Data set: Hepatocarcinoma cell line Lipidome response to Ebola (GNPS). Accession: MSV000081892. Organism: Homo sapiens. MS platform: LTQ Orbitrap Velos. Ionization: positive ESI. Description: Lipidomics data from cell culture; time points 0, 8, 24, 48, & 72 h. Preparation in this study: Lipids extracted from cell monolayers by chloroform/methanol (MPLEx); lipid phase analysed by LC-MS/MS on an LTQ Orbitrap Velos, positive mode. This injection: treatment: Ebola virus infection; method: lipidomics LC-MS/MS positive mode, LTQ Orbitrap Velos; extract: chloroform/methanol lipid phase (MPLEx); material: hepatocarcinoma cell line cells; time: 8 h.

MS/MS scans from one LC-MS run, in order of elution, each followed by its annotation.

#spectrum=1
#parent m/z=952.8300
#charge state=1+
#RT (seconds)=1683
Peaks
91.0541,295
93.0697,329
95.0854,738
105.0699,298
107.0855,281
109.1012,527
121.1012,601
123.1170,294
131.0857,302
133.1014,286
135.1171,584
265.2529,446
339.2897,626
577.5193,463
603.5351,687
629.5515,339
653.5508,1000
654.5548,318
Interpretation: triacylglycerol; TG 58:6; C61H106O6; [M+NH4]+.
Fragment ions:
- 653.5508 C43H73O4+
- 629.5515 C41H73O4+
- 603.5351 C39H71O4+
- 577.5193 C37H69O4+
- 339.2897 C21H39O3+
- 265.2529 C18H33O+
- 135.1171 C10H15+
- 133.1014 C10H13+
- 131.0857 C10H11+
- 123.1170 C9H15+
- 121.1012 C9H13+
- 109.1012 C8H13+
- 107.0855 C8H11+
- 105.0699 C8H9+
- 95.0854 C7H11+
- 93.0697 C7H9+
- 91.0541 C7H7+

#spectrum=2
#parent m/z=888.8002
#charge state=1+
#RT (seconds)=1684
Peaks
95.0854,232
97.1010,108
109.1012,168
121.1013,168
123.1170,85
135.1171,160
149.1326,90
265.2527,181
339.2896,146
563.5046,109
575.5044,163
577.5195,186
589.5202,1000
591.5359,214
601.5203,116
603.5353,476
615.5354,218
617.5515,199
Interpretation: [M+NH4]+ of TG 53:3, C56H102O6 (rule-based lipid annotation).
Fragment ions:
- 617.5515 C40H73O4+
- 615.5354 C40H71O4+
- 603.5353 C39H71O4+
- 601.5203 C39H69O4+
- 591.5359 C38H71O4+
- 589.5202 C38H69O4+
- 577.5195 C37H69O4+
- 575.5044 C37H67O4+
- 563.5046 C36H67O4+
- 339.2896 C21H39O3+
- 265.2527 C18H33O+
- 149.1326 C11H17+
- 135.1171 C10H15+
- 123.1170 C9H15+
- 121.1013 C9H13+
- 109.1012 C8H13+
- 97.1010 C7H13+
- 95.0854 C7H11+

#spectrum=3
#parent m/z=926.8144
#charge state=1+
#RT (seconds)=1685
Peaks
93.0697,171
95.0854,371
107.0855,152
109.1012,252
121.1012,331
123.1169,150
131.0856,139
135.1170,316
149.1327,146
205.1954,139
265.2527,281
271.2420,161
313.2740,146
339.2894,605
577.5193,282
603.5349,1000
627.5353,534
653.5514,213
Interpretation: triacylglycerol; TG 56:5; C59H104O6; [M+NH4]+.
Fragment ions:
- 653.5514 C43H73O4+
- 627.5353 C41H71O4+
- 603.5349 C39H71O4+
- 577.5193 C37H69O4+
- 339.2894 C21H39O3+
- 313.2740 C19H37O3+
- 271.2420 C20H31+
- 265.2527 C18H33O+
- 205.1954 C15H25+
- 149.1327 C11H17+
- 135.1170 C10H15+
- 131.0856 C10H11+
- 123.1169 C9H15+
- 121.1012 C9H13+
- 109.1012 C8H13+
- 107.0855 C8H11+
- 95.0854 C7H11+
- 93.0697 C7H9+

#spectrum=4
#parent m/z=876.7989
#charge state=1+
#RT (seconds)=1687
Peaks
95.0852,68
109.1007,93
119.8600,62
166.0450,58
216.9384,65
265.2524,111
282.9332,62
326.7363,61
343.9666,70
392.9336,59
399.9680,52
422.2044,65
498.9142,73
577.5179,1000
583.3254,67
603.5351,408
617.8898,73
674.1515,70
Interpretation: Level 3: TG 52:2 | C55H102O6 | [M+NH4]+. Only the total of carbons and double bonds is known.
Fragment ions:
- 603.5351 C39H71O4+
- 577.5179 C37H69O4+
- 265.2524 C18H33O+
- 109.1007 C8H13+
- 95.0852 C7H11+

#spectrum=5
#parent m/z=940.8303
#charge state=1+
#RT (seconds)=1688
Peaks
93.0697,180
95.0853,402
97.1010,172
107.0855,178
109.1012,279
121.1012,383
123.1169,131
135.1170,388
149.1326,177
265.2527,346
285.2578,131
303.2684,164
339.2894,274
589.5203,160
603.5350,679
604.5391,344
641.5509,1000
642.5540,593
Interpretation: Level 3: TG 57:5 | C60H106O6 | [M+NH4]+. Only the total of carbons and double bonds is known.
Fragment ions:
- 641.5509 C42H73O4+
- 603.5350 C39H71O4+
- 589.5203 C38H69O4+
- 339.2894 C21H39O3+
- 303.2684 C21H35O+
- 285.2578 C21H33+
- 265.2527 C18H33O+
- 149.1326 C11H17+
- 135.1170 C10H15+
- 123.1169 C9H15+
- 121.1012 C9H13+
- 109.1012 C8H13+
- 107.0855 C8H11+
- 97.1010 C7H13+
- 95.0853 C7H11+
- 93.0697 C7H9+

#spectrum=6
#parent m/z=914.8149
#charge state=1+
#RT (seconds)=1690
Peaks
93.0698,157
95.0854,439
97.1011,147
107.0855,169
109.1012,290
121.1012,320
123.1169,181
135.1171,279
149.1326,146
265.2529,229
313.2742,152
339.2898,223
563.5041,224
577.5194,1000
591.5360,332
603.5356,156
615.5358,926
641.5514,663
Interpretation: Lipid: TG 55:4 (C58H104O6, [M+NH4]+).
Fragment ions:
- 641.5514 C42H73O4+
- 615.5358 C40H71O4+
- 603.5356 C39H71O4+
- 591.5360 C38H71O4+
- 577.5194 C37H69O4+
- 563.5041 C36H67O4+
- 339.2898 C21H39O3+
- 313.2742 C19H37O3+
- 265.2529 C18H33O+
- 149.1326 C11H17+
- 135.1171 C10H15+
- 123.1169 C9H15+
- 121.1012 C9H13+
- 109.1012 C8H13+
- 107.0855 C8H11+
- 97.1011 C7H13+
- 95.0854 C7H11+
- 93.0698 C7H9+

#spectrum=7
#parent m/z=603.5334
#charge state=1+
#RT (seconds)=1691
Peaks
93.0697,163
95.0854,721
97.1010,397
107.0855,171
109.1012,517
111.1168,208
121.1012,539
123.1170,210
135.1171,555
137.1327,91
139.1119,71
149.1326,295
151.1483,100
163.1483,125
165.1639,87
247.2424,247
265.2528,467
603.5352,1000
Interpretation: Composition C39H71O4+; not identified further. Class: Glycerolipids.
Fragment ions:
- 603.5352 C39H71O4+ (precursor)
- 265.2528 C18H33O+
- 247.2424 C18H31+
- 165.1639 C12H21+
- 163.1483 C12H19+
- 151.1483 C11H19+
- 149.1326 C11H17+
- 139.1119 C9H15O+
- 137.1327 C10H17+
- 135.1171 C10H15+
- 123.1170 C9H15+
- 121.1012 C9H13+
- 111.1168 C8H15+
- 109.1012 C8H13+
- 107.0855 C8H11+
- 97.1010 C7H13+
- 95.0854 C7H11+
- 93.0697 C7H9+

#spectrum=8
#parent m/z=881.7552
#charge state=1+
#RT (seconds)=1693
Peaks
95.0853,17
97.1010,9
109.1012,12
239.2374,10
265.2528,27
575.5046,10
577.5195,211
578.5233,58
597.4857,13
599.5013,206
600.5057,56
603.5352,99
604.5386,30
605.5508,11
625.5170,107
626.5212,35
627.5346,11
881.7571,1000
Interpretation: C55H102NaO6+; most likely C55H102O6 as [M+Na]+. No structure assigned. Class: Glycerolipids.
Fragment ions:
- 881.7571 C55H102NaO6+ (precursor)
- 625.5170 C39H70NaO4+
- 605.5508 C39H73O4+
- 603.5352 C39H71O4+
- 597.4857 C37H66NaO4+
- 577.5195 C37H69O4+
- 575.5046 C37H67O4+
- 265.2528 C18H33O+
- 239.2374 C16H31O+
- 109.1012 C8H13+
- 97.1010 C7H13+
- 95.0853 C7H11+

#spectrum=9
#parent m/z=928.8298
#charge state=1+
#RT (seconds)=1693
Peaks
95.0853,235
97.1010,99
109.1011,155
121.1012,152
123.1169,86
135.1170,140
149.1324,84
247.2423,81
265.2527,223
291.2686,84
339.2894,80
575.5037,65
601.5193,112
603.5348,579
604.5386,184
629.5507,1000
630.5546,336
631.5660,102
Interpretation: triacylglycerol; TG 56:4; C59H106O6; [M+NH4]+.
Fragment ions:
- 631.5660 C41H75O4+
- 629.5507 C41H73O4+
- 603.5348 C39H71O4+
- 601.5193 C39H69O4+
- 575.5037 C37H67O4+
- 339.2894 C21H39O3+
- 291.2686 C20H35O+
- 265.2527 C18H33O+
- 247.2423 C18H31+
- 149.1324 C11H17+
- 135.1170 C10H15+
- 123.1169 C9H15+
- 121.1012 C9H13+
- 109.1011 C8H13+
- 97.1010 C7H13+
- 95.0853 C7H11+

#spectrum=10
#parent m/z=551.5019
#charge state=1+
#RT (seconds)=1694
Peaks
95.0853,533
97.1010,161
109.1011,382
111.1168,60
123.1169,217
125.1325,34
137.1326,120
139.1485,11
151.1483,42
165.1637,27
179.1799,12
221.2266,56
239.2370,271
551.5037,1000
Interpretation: Composition C35H67O4+; not identified further.
Fragment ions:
- 551.5037 C35H67O4+ (precursor)
- 239.2370 C16H31O+
- 221.2266 C16H29+
- 165.1637 C12H21+
- 151.1483 C11H19+
- 137.1326 C10H17+
- 125.1325 C9H17+
- 123.1169 C9H15+
- 111.1168 C8H15+
- 109.1011 C8H13+
- 97.1010 C7H13+
- 95.0853 C7H11+

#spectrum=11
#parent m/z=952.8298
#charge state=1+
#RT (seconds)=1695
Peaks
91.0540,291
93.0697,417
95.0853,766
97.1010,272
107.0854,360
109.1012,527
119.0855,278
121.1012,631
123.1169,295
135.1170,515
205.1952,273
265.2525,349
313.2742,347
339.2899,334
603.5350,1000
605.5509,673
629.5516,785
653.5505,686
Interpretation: triacylglycerol; TG 58:6; C61H106O6; [M+NH4]+. Sum composition; the individual chains are not resolved.
Fragment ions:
- 653.5505 C43H73O4+
- 629.5516 C41H73O4+
- 605.5509 C39H73O4+
- 603.5350 C39H71O4+
- 339.2899 C21H39O3+
- 313.2742 C19H37O3+
- 265.2525 C18H33O+
- 205.1952 C15H25+
- 135.1170 C10H15+
- 123.1169 C9H15+
- 121.1012 C9H13+
- 119.0855 C9H11+
- 109.1012 C8H13+
- 107.0854 C8H11+
- 97.1010 C7H13+
- 95.0853 C7H11+
- 93.0697 C7H9+
- 91.0540 C7H7+

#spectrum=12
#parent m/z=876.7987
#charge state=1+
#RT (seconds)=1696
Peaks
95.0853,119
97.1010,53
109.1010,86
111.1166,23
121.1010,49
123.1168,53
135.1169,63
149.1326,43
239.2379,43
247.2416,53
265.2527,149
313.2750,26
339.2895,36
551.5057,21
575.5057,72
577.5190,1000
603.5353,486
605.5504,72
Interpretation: Level 3: TG 52:2 | C55H102O6 | [M+NH4]+.
Fragment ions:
- 605.5504 C39H73O4+
- 603.5353 C39H71O4+
- 577.5190 C37H69O4+
- 575.5057 C37H67O4+
- 265.2527 C18H33O+
- 247.2416 C18H31+
- 239.2379 C16H31O+
- 149.1326 C11H17+
- 135.1169 C10H15+
- 123.1168 C9H15+
- 121.1010 C9H13+
- 109.1010 C8H13+
- 97.1010 C7H13+
- 95.0853 C7H11+

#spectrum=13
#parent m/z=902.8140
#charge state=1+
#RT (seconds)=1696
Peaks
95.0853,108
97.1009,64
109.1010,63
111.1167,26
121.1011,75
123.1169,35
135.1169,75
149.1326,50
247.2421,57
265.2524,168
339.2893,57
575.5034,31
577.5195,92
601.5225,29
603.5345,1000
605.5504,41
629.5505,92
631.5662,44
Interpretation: triacylglycerol; TG 54:3; C57H104O6; [M+NH4]+.
Fragment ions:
- 631.5662 C41H75O4+
- 629.5505 C41H73O4+
- 605.5504 C39H73O4+
- 603.5345 C39H71O4+
- 577.5195 C37H69O4+
- 339.2893 C21H39O3+
- 265.2524 C18H33O+
- 247.2421 C18H31+
- 149.1326 C11H17+
- 135.1169 C10H15+
- 121.1011 C9H13+
- 109.1010 C8H13+
- 97.1009 C7H13+
- 95.0853 C7H11+

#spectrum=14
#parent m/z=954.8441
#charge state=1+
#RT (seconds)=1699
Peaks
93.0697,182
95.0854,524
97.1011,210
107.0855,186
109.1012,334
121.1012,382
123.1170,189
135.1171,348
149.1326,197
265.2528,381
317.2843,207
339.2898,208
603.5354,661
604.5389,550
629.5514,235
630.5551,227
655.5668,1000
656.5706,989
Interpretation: [M+NH4]+ of TG 58:5, C61H108O6 (rule-based lipid annotation).
Fragment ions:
- 655.5668 C43H75O4+
- 629.5514 C41H73O4+
- 603.5354 C39H71O4+
- 339.2898 C21H39O3+
- 317.2843 C22H37O+
- 265.2528 C18H33O+
- 149.1326 C11H17+
- 135.1171 C10H15+
- 123.1170 C9H15+
- 121.1012 C9H13+
- 109.1012 C8H13+
- 107.0855 C8H11+
- 97.1011 C7H13+
- 95.0854 C7H11+
- 93.0697 C7H9+

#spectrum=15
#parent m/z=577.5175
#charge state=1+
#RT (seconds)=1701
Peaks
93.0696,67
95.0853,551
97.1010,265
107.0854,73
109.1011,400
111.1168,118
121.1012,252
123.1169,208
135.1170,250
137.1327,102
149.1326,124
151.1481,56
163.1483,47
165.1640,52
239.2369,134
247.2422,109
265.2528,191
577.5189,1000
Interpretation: Composition C37H69O4+; not identified further.
Fragment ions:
- 577.5189 C37H69O4+ (precursor)
- 265.2528 C18H33O+
- 247.2422 C18H31+
- 239.2369 C16H31O+
- 165.1640 C12H21+
- 163.1483 C12H19+
- 151.1481 C11H19+
- 149.1326 C11H17+
- 137.1327 C10H17+
- 135.1170 C10H15+
- 123.1169 C9H15+
- 121.1012 C9H13+
- 111.1168 C8H15+
- 109.1011 C8H13+
- 107.0854 C8H11+
- 97.1010 C7H13+
- 95.0853 C7H11+
- 93.0696 C7H9+

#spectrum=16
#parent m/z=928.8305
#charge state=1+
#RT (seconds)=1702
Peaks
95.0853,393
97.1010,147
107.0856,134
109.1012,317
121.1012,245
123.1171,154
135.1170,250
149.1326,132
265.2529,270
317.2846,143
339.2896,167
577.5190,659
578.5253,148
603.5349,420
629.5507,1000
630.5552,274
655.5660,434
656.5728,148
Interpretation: triacylglycerol; TG 56:4; C59H106O6; [M+NH4]+. Sum composition; the individual chains are not resolved.
Fragment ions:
- 656.5728 C43H76O4+•
- 655.5660 C43H75O4+
- 629.5507 C41H73O4+
- 603.5349 C39H71O4+
- 577.5190 C37H69O4+
- 339.2896 C21H39O3+
- 317.2846 C22H37O+
- 265.2529 C18H33O+
- 149.1326 C11H17+
- 135.1170 C10H15+
- 123.1171 C9H15+
- 121.1012 C9H13+
- 109.1012 C8H13+
- 107.0856 C8H11+
- 97.1010 C7H13+
- 95.0853 C7H11+

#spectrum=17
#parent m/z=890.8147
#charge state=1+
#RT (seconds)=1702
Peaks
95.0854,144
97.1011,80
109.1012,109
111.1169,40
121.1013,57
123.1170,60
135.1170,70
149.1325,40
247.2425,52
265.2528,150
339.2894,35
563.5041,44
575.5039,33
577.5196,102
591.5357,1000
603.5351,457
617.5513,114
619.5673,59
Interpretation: triacylglycerol; TG 53:2; C56H104O6; [M+NH4]+. Only the total of carbons and double bonds is known.
Fragment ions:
- 619.5673 C40H75O4+
- 617.5513 C40H73O4+
- 603.5351 C39H71O4+
- 591.5357 C38H71O4+
- 577.5196 C37H69O4+
- 563.5041 C36H67O4+
- 265.2528 C18H33O+
- 247.2425 C18H31+
- 149.1325 C11H17+
- 135.1170 C10H15+
- 123.1170 C9H15+
- 121.1013 C9H13+
- 109.1012 C8H13+
- 97.1011 C7H13+
- 95.0854 C7H11+

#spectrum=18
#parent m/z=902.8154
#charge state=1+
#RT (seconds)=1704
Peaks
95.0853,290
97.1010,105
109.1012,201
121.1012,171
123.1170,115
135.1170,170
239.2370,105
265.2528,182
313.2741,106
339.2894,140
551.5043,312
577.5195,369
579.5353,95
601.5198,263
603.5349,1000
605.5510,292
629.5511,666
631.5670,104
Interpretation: Lipid: TG 54:3 (C57H104O6, [M+NH4]+). Sum composition; the individual chains are not resolved.
Fragment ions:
- 631.5670 C41H75O4+
- 629.5511 C41H73O4+
- 605.5510 C39H73O4+
- 603.5349 C39H71O4+
- 601.5198 C39H69O4+
- 579.5353 C37H71O4+
- 577.5195 C37H69O4+
- 551.5043 C35H67O4+
- 339.2894 C21H39O3+
- 313.2741 C19H37O3+
- 265.2528 C18H33O+
- 239.2370 C16H31O+
- 135.1170 C10H15+
- 123.1170 C9H15+
- 121.1012 C9H13+
- 109.1012 C8H13+
- 97.1010 C7H13+
- 95.0853 C7H11+

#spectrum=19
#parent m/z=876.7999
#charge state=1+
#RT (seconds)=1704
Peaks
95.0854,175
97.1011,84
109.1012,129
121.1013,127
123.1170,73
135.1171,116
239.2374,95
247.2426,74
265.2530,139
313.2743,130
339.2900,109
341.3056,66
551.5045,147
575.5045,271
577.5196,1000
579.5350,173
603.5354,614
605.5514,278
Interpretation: Lipid: TG 52:2 (C55H102O6, [M+NH4]+). Sum composition; the individual chains are not resolved.
Fragment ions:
- 605.5514 C39H73O4+
- 603.5354 C39H71O4+
- 579.5350 C37H71O4+
- 577.5196 C37H69O4+
- 575.5045 C37H67O4+
- 551.5045 C35H67O4+
- 341.3056 C21H41O3+
- 339.2900 C21H39O3+
- 313.2743 C19H37O3+
- 265.2530 C18H33O+
- 247.2426 C18H31+
- 239.2374 C16H31O+
- 135.1171 C10H15+
- 123.1170 C9H15+
- 121.1013 C9H13+
- 109.1012 C8H13+
- 97.1011 C7H13+
- 95.0854 C7H11+

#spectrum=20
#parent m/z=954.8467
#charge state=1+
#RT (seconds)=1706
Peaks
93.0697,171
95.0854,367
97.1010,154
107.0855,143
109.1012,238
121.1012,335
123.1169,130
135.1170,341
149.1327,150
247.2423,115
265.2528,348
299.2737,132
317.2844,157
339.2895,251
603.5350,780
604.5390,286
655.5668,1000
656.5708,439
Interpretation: Lipid: TG 58:5 (C61H108O6, [M+NH4]+). Sum composition; the individual chains are not resolved.
Fragment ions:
- 655.5668 C43H75O4+
- 603.5350 C39H71O4+
- 339.2895 C21H39O3+
- 317.2844 C22H37O+
- 299.2737 C22H35+
- 265.2528 C18H33O+
- 247.2423 C18H31+
- 149.1327 C11H17+
- 135.1170 C10H15+
- 123.1169 C9H15+
- 121.1012 C9H13+
- 109.1012 C8H13+
- 107.0855 C8H11+
- 97.1010 C7H13+
- 95.0854 C7H11+
- 93.0697 C7H9+

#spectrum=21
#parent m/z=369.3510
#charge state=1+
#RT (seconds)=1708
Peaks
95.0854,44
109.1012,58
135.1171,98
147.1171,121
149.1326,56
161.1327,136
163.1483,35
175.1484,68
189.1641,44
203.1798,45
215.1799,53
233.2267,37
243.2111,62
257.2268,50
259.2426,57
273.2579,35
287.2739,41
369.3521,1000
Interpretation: Composition C27H45+; not identified further. Class: Steroids and steroid derivatives.
Fragment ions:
- 369.3521 C27H45+ (precursor)
- 287.2739 C21H35+ (C6H10 lost)
- 273.2579 C20H33+ (C7H12 lost)
- 259.2426 C19H31+ (C8H14 lost)
- 257.2268 C19H29+ (C8H16 lost)
- 243.2111 C18H27+ (C9H18 lost)
- 233.2267 C17H29+ (C10H16 lost)
- 215.1799 C16H23+ (C11H22 lost)
- 203.1798 C15H23+ (C12H22 lost)
- 189.1641 C14H21+ (C13H24 lost)
- 175.1484 C13H19+ (C14H26 lost)
- 163.1483 C12H19+
- 161.1327 C12H17+
- 149.1326 C11H17+
- 147.1171 C11H15+
- 135.1171 C10H15+
- 109.1012 C8H13+
- 95.0854 C7H11+

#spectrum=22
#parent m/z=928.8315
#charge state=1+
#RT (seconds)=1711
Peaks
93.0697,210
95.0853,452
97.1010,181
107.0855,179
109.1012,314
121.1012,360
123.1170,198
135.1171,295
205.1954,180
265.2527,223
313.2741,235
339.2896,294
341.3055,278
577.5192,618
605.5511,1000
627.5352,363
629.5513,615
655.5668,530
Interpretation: [M+NH4]+ of TG 56:4, C59H106O6 (rule-based lipid annotation).
Fragment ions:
- 655.5668 C43H75O4+
- 629.5513 C41H73O4+
- 627.5352 C41H71O4+
- 605.5511 C39H73O4+
- 577.5192 C37H69O4+
- 341.3055 C21H41O3+
- 339.2896 C21H39O3+
- 313.2741 C19H37O3+
- 265.2527 C18H33O+
- 205.1954 C15H25+
- 135.1171 C10H15+
- 123.1170 C9H15+
- 121.1012 C9H13+
- 109.1012 C8H13+
- 107.0855 C8H11+
- 97.1010 C7H13+
- 95.0853 C7H11+
- 93.0697 C7H9+

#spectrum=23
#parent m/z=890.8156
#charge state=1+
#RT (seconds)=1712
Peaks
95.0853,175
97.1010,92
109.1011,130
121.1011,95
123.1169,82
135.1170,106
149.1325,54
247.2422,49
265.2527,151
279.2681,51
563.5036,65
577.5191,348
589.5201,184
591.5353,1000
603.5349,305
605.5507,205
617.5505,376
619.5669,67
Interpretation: triacylglycerol; TG 53:2; C56H104O6; [M+NH4]+. Sum composition; the individual chains are not resolved.
Fragment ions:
- 619.5669 C40H75O4+
- 617.5505 C40H73O4+
- 605.5507 C39H73O4+
- 603.5349 C39H71O4+
- 591.5353 C38H71O4+
- 589.5201 C38H69O4+
- 577.5191 C37H69O4+
- 563.5036 C36H67O4+
- 279.2681 C19H35O+
- 265.2527 C18H33O+
- 247.2422 C18H31+
- 149.1325 C11H17+
- 135.1170 C10H15+
- 123.1169 C9H15+
- 121.1011 C9H13+
- 109.1011 C8H13+
- 97.1010 C7H13+
- 95.0853 C7H11+

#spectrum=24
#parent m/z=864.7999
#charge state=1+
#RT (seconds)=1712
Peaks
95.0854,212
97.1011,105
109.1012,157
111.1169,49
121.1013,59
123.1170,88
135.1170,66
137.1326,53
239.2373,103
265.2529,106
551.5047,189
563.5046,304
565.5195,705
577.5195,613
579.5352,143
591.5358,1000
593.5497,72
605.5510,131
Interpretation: triacylglycerol; TG 51:1; C54H102O6; [M+NH4]+. Only the total of carbons and double bonds is known.
Fragment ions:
- 605.5510 C39H73O4+
- 593.5497 C38H73O4+
- 591.5358 C38H71O4+
- 579.5352 C37H71O4+
- 577.5195 C37H69O4+
- 565.5195 C36H69O4+
- 563.5046 C36H67O4+
- 551.5047 C35H67O4+
- 265.2529 C18H33O+
- 239.2373 C16H31O+
- 137.1326 C10H17+
- 135.1170 C10H15+
- 123.1170 C9H15+
- 121.1013 C9H13+
- 111.1169 C8H15+
- 109.1012 C8H13+
- 97.1011 C7H13+
- 95.0854 C7H11+

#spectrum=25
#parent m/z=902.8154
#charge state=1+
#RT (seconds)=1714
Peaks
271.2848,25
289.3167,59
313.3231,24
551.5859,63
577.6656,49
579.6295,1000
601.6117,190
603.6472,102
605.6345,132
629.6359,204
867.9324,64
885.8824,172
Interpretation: Composition C57H108NO6+; not identified further.
Fragment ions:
- 577.6656 C41H85+

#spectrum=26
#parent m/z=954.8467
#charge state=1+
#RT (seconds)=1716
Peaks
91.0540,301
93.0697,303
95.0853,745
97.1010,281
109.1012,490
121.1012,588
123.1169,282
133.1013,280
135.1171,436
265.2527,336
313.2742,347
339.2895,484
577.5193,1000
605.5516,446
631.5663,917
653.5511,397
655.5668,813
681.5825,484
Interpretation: Lipid: TG 58:5 (C61H108O6, [M+NH4]+). Sum composition; the individual chains are not resolved.
Fragment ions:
- 681.5825 C45H77O4+
- 655.5668 C43H75O4+
- 653.5511 C43H73O4+
- 631.5663 C41H75O4+
- 605.5516 C39H73O4+
- 577.5193 C37H69O4+
- 339.2895 C21H39O3+
- 313.2742 C19H37O3+
- 265.2527 C18H33O+
- 135.1171 C10H15+
- 133.1013 C10H13+
- 123.1169 C9H15+
- 121.1012 C9H13+
- 109.1012 C8H13+
- 97.1010 C7H13+
- 95.0853 C7H11+
- 93.0697 C7H9+
- 91.0540 C7H7+

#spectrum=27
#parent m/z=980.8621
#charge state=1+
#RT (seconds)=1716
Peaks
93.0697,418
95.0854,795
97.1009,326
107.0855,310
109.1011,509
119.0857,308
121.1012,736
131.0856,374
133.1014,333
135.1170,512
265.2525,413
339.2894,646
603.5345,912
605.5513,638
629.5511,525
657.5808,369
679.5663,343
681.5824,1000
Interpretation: Level 3: TG 60:6 | C63H110O6 | [M+NH4]+.
Fragment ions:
- 681.5824 C45H77O4+
- 679.5663 C45H75O4+
- 657.5808 C43H77O4+
- 629.5511 C41H73O4+
- 605.5513 C39H73O4+
- 603.5345 C39H71O4+
- 339.2894 C21H39O3+
- 265.2525 C18H33O+
- 135.1170 C10H15+
- 133.1014 C10H13+
- 131.0856 C10H11+
- 121.1012 C9H13+
- 119.0857 C9H11+
- 109.1011 C8H13+
- 107.0855 C8H11+
- 97.1009 C7H13+
- 95.0854 C7H11+
- 93.0697 C7H9+

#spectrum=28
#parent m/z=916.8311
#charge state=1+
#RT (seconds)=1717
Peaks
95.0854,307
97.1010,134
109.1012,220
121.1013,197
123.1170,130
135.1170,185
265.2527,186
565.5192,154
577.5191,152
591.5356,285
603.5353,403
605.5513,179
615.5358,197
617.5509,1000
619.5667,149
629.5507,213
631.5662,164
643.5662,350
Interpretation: Lipid: TG 55:3 (C58H106O6, [M+NH4]+).
Fragment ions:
- 643.5662 C42H75O4+
- 631.5662 C41H75O4+
- 629.5507 C41H73O4+
- 619.5667 C40H75O4+
- 617.5509 C40H73O4+
- 615.5358 C40H71O4+
- 605.5513 C39H73O4+
- 603.5353 C39H71O4+
- 591.5356 C38H71O4+
- 577.5191 C37H69O4+
- 565.5192 C36H69O4+
- 265.2527 C18H33O+
- 135.1170 C10H15+
- 123.1170 C9H15+
- 121.1013 C9H13+
- 109.1012 C8H13+
- 97.1010 C7H13+
- 95.0854 C7H11+

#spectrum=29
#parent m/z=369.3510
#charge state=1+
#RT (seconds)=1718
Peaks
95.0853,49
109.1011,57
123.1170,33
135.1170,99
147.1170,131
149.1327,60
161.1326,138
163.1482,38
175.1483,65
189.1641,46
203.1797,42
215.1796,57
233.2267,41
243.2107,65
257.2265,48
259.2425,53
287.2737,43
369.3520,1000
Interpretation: Composition C27H45+; not identified further. Class: Steroids and steroid derivatives.
Fragment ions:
- 369.3520 C27H45+ (precursor)
- 287.2737 C21H35+ (C6H10 lost)
- 259.2425 C19H31+ (C8H14 lost)
- 257.2265 C19H29+ (C8H16 lost)
- 243.2107 C18H27+ (C9H18 lost)
- 233.2267 C17H29+ (C10H16 lost)
- 215.1796 C16H23+ (C11H22 lost)
- 203.1797 C15H23+ (C12H22 lost)
- 189.1641 C14H21+ (C13H24 lost)
- 175.1483 C13H19+ (C14H26 lost)
- 163.1482 C12H19+
- 161.1326 C12H17+
- 149.1327 C11H17+
- 147.1170 C11H15+
- 135.1170 C10H15+
- 123.1170 C9H15+
- 109.1011 C8H13+
- 95.0853 C7H11+
